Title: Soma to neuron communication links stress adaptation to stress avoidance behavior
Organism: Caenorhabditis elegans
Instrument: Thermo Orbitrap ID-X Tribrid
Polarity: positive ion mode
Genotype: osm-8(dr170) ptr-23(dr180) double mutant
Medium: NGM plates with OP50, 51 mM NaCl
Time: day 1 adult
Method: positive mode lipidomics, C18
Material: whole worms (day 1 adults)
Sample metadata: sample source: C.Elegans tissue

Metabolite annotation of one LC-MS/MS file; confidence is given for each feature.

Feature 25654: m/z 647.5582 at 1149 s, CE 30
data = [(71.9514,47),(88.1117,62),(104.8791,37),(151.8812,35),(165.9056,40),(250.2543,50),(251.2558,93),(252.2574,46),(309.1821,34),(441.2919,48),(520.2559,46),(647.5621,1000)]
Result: Not annotated.

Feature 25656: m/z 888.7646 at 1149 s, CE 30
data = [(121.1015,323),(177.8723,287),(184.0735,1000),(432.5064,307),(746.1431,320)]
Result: No confident match or formula.

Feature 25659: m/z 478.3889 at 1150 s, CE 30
data = [(59.0604,23),(88.1119,1000,"C5H14N+")]
Result: The ion is C29H52NO4+. Likely class: Steroids and steroid derivatives.

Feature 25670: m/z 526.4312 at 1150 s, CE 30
data = [(88.1115,213),(89.0595,1000),(101.0861,117),(102.1279,121),(133.0855,877),(177.1129,352),(327.2013,377,"C14H31O8+ loss of C13H29N"),(402.7893,107),(506.8522,121)]
Result: The ion is C27H60NO8+. Likely class: Organooxygen compounds.

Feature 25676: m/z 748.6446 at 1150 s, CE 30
data = [(81.0701,257,"C6H9+"),(85.0648,363,"C5H9O+"),(95.0856,551,"C7H11+"),(109.1010,427,"C8H13+"),(163.1512,188),(265.2519,278,"C18H33O+"),(284.9987,173),(420.8790,184),(423.3462,888,"C26H47O4+"),(449.3613,1000,"C28H49O4+"),(450.3639,213),(451.3764,244,"C28H51O4+"),(465.3953,296),(491.4062,255),(505.4259,696),(629.5522,789,"C44H71NO+•")]
Result: The ion is C46H86NO6+. Likely class: Glycerolipids.

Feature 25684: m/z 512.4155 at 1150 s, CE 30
data = [(89.0596,968,"C4H9O2+"),(102.1277,208),(133.0858,1000,"C6H13O3+"),(164.8108,172),(177.1132,269),(205.8729,172),(327.2003,682,"C14H31O8+ loss of C12H27N"),(343.9285,192),(371.3318,196),(455.3471,189)]
Result: The ion is C26H58NO8+. Likely class: Organooxygen compounds.

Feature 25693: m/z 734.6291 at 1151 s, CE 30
data = [(81.0697,353,"C6H9+"),(83.0857,355,"C6H11+"),(93.0696,194,"C7H9+"),(95.0854,339,"C7H11+"),(97.0646,208,"C6H9O+"),(97.1011,278,"C7H13+"),(107.0846,186,"C8H11+"),(109.1007,225,"C8H13+"),(121.1009,257,"C9H13+"),(125.0965,202,"C8H13O+"),(135.1166,406,"C10H15+"),(139.1412,156),(149.1321,177,"C11H17+"),(163.1486,361,"C12H19+"),(181.1582,139,"C12H21O+"),(297.2418,727,"C18H33O3+"),(325.2737,241,"C20H37O3+"),(399.4417,147),(477.3921,868,"C30H53O4+"),(491.4107,311),(505.4253,685,"C32H57O4+"),(519.4405,1000,"C33H59O4+")]
Result: Lipid: TG 42:3 (C45H80O6, [M+NH4]+). Only the total of carbons and double bonds is known.

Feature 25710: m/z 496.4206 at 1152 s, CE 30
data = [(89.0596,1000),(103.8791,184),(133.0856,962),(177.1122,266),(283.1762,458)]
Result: Likely formula C26H54O7 ([M+NH4]+, ion C26H58NO7+). Likely class: Organooxygen compounds.
Ranked candidates for C26H54O7 [M+NH4]+: 3,6,9,12,15,18-Hexaoxadotriacontan-1-ol, CCCCCCCCCCCCCCOCCOCCOCCOCCOCCOCCO: 0.30 | CCCCCCCCCCCCC(C)OCCOCCOCCOCCOCCOCCO (in silico): 0.07 | not listed: 0.63

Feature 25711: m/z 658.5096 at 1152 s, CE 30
data = [(89.0594,1000,"C4H9O2+"),(109.1011,159,"C8H13+"),(133.0858,802,"C6H13O3+"),(135.8611,148),(170.8064,151),(177.1123,320,"C8H17O4+"),(278.2869,179),(328.6860,158)]
Result: Likely formula C33H68O11 ([M+NH4]+, ion C33H72NO11+). Likely class: Organooxygen compounds.
Ranked candidates for C33H68O11 [M+NH4]+: C13-Alcohol-10-ethoxylate, CCCCCCCCCCCCCOCCOCCOCCOCCOCCOCCOCCOCCOCCOCCO: 0.30 | CC(C)CCCCCCCCCCOCCOCCOCCOCCOCCOCCOCCOCCOCCOCCO: 0.04 | not listed: 0.66

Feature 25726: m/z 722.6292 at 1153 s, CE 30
data = [(81.0697,278,"C6H9+"),(83.0854,272,"C6H11+"),(95.0853,410,"C7H11+"),(97.1009,194,"C7H13+"),(99.0802,231,"C6H11O+"),(109.1009,321,"C8H13+"),(111.1166,98,"C8H15+"),(121.1008,246,"C9H13+"),(123.1166,220,"C9H15+"),(135.1165,256,"C10H15+"),(149.1323,125,"C11H17+"),(183.1740,105,"C12H23O+"),(409.3311,143,"C25H45O4+"),(423.3466,782,"C26H47O4+"),(437.3622,1000,"C27H49O4+"),(465.3935,907,"C29H53O4+"),(479.4091,577,"C30H55O4+"),(493.4255,149,"C31H57O4+"),(505.4250,345,"C32H57O4+"),(547.4708,126,"C35H63O4+ loss of C9H21NO2"),(589.5187,484,"C38H69O4+ loss of C6H15NO2"),(603.5341,168,"C39H71O4+ loss of C5H13NO2")]
Result: Level 3: TG 41:2 | C44H80O6 | [M+NH4]+.

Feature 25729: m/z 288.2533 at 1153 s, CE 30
data = [(88.0758,373,"C4H10NO+"),(106.0858,1000,"C4H12NO2+ loss of C12H22O"),(166.9883,74),(227.2025,250),(288.2556,182,"C16H34NO3+ precursor")]
Result: Lauryl diethanolamide, CCCCCCCCCCCC(=O)N(CCO)CCO or a close isomer (C16H33NO3, [M+H]+). Likely class: Fatty Acyls.
Ranked candidates for C16H33NO3 [M+H]+: Lauryl diethanolamide, CCCCCCCCCCCC(=O)N(CCO)CCO: 0.16 | not listed: 0.84

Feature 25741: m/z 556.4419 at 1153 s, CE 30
data = [(88.1117,294),(89.0595,989,"C4H9O2+"),(133.0856,1000,"C6H13O3+"),(177.1124,328,"C8H17O4+"),(183.9108,147),(279.7397,189),(371.2250,280)]
Result: The ion is C28H62NO9+. Likely class: Organooxygen compounds.

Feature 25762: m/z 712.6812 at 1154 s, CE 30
data = [(83.0862,33),(121.1015,44,"C9H13+"),(266.2841,107,"C18H36N+"),(268.2646,63),(278.2841,385,"C19H36N+"),(279.2695,96),(296.2948,748,"C19H38NO+"),(297.3002,45),(314.3044,377,"C19H40NO2+"),(332.3131,68),(398.4012,47),(658.6573,45),(676.6584,315,"C44H86NO3+ loss of 2 H2O"),(694.6691,1000,"C44H88NO4+ loss of H2O"),(695.6741,81)]
Result: Likely formula C44H89NO5 ([M+H]+, ion C44H90NO5+). Likely class: Sphingolipids.

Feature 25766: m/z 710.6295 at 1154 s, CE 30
data = [(95.0854,702,"C7H11+"),(116.8764,435),(123.1164,521,"C9H15+"),(158.8096,473),(411.3486,779),(451.3771,1000,"C28H51O4+"),(563.5018,666,"C36H67O4+ loss of C7H17NO2")]
Result: Likely formula C43H80O6 ([M+NH4]+, ion C43H84NO6+). Likely class: Glycerolipids.

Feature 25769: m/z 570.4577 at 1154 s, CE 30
data = [(71.0856,117,"C5H11+"),(89.0596,1000,"C4H9O2+"),(102.1267,126),(133.0856,943,"C6H13O3+"),(177.1125,230,"C8H17O4+"),(371.2266,233,"C16H35O9+ loss of C13H29N")]
Result: Likely formula C29H60O9 ([M+NH4]+, ion C29H64NO9+). Likely class: Organooxygen compounds.
Ranked candidates for C29H60O9 [M+NH4]+: CCCCCCCCCCCC(C)OCCOCCOCCOCCOCCOCCOCCOCCO: 0.26 | CCCCCCCCCCCCCOCCOCCOCCOCCOCCOCCOCCOCCO: 0.14 | CCCCCCCCCCC(CC)OCCOCCOCCOCCOCCOCCOCCOCCO (in silico): 0.04 | CCCCCCC(CCCCCC)OCCOCCOCCOCCOCCOCCOCCOCCO (in silico): 0.03 | not listed: 0.53

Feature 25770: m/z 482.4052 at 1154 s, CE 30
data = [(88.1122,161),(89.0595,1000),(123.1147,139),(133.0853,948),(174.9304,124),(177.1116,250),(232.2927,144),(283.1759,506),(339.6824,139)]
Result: Likely formula C25H52O7 ([M+NH4]+, ion C25H56NO7+). Likely class: Organooxygen compounds.
Ranked candidates for C25H52O7 [M+NH4]+: CCCCCCCCCCCCCOCCOCCOCCOCCOCCOCCO: 0.28 | CCCCCCCCCCCC(C)OCCOCCOCCOCCOCCOCCO (in silico): 0.06 | not listed: 0.66

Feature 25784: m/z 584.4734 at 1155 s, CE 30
data = [(88.1120,292),(89.0595,1000,"C4H9O2+"),(102.1277,168),(133.0856,816,"C6H13O3+"),(177.1121,283,"C8H17O4+"),(191.1632,155,"C10H23O3+"),(206.9522,148),(245.1844,162),(249.0996,178),(451.1950,186),(568.0134,155)]
Result: The ion is C30H66NO9+. Likely class: Organooxygen compounds.

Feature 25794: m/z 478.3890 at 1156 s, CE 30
data = [(88.1120,1000,"C5H14N+")]
Result: The ion is C29H52NO4+.

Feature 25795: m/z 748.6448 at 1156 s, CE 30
data = [(81.0698,178,"C6H9+"),(83.0854,210,"C6H11+"),(95.0853,147,"C7H11+"),(97.1014,99,"C7H13+"),(109.1012,217,"C8H13+"),(121.1012,226,"C9H13+"),(123.1166,75,"C9H15+"),(135.1172,217,"C10H15+"),(184.0735,73),(191.1796,98,"C14H23+"),(195.1743,75,"C13H23O+"),(209.1903,133,"C14H25O+"),(237.2199,68,"C16H29O+"),(283.2275,152),(311.2585,121,"C19H35O3+"),(451.3672,69),(477.3967,130),(491.4089,485,"C31H55O4+"),(505.4243,1000,"C32H57O4+"),(506.4312,69),(519.4434,435),(547.4757,95)]
Result: Lipid: TG 43:3 (C46H82O6, [M+NH4]+). Sum composition; the individual chains are not resolved.

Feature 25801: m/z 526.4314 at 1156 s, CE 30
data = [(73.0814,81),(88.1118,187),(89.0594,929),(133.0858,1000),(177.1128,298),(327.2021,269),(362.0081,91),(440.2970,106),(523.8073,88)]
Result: Likely formula C27H56O8 ([M+NH4]+, ion C27H60NO8+). Likely class: Organooxygen compounds.
Ranked candidates for C27H56O8 [M+NH4]+: CCCCCCCCCCCCCOCCOCCOCCOCCOCCOCCOCCO: 0.19 | CCCCCCCCCCCC(C)OCCOCCOCCOCCOCCOCCOCCO (in silico): 0.10 | not listed: 0.71

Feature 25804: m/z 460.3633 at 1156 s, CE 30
data = [(59.0602,282),(88.1120,1000),(91.0733,160),(102.1281,383),(119.0854,599,"C9H11+"),(135.0803,171,"C9H11O+"),(159.0653,608,"C7H11O4+"),(259.3006,180),(383.3146,354,"C23H43O4+ loss of C2H7NO2"),(402.4394,161)]
Result: The ion is C25H50NO6+.

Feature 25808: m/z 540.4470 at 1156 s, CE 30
data = [(88.1119,306),(89.0595,1000),(133.0858,926),(177.1118,334),(256.2629,332,"C16H34NO+"),(327.2025,390),(462.1254,203),(488.9524,180)]
Result: The ion is C28H62NO8+. Likely class: Organooxygen compounds.

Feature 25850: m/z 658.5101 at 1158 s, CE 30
data = [(88.1120,241),(89.0597,884,"C4H9O2+"),(133.0855,1000,"C6H13O3+"),(172.9997,138),(177.1129,235),(654.6032,152)]
Result: The ion is C33H72NO11+. Likely class: Organooxygen compounds.

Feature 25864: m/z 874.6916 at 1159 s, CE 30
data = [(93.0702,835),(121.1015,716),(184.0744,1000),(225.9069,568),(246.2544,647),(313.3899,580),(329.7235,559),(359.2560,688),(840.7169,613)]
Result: Unassigned.

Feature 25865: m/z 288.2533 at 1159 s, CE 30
data = [(86.0657,79),(88.0758,367,"C4H10NO+"),(95.9421,80),(96.0749,68),(106.0861,1000,"C4H12NO2+ loss of C12H22O"),(227.2010,307,"C14H27O2+ loss of C2H7NO"),(288.2534,101,"C16H34NO3+ precursor")]
Result: Lauryl diethanolamide, CCCCCCCCCCCC(=O)N(CCO)CCO or a close isomer (C16H33NO3, [M+H]+). Likely class: Fatty Acyls.
Ranked candidates for C16H33NO3 [M+H]+: Lauryl diethanolamide, CCCCCCCCCCCC(=O)N(CCO)CCO: 0.16 | not listed: 0.84
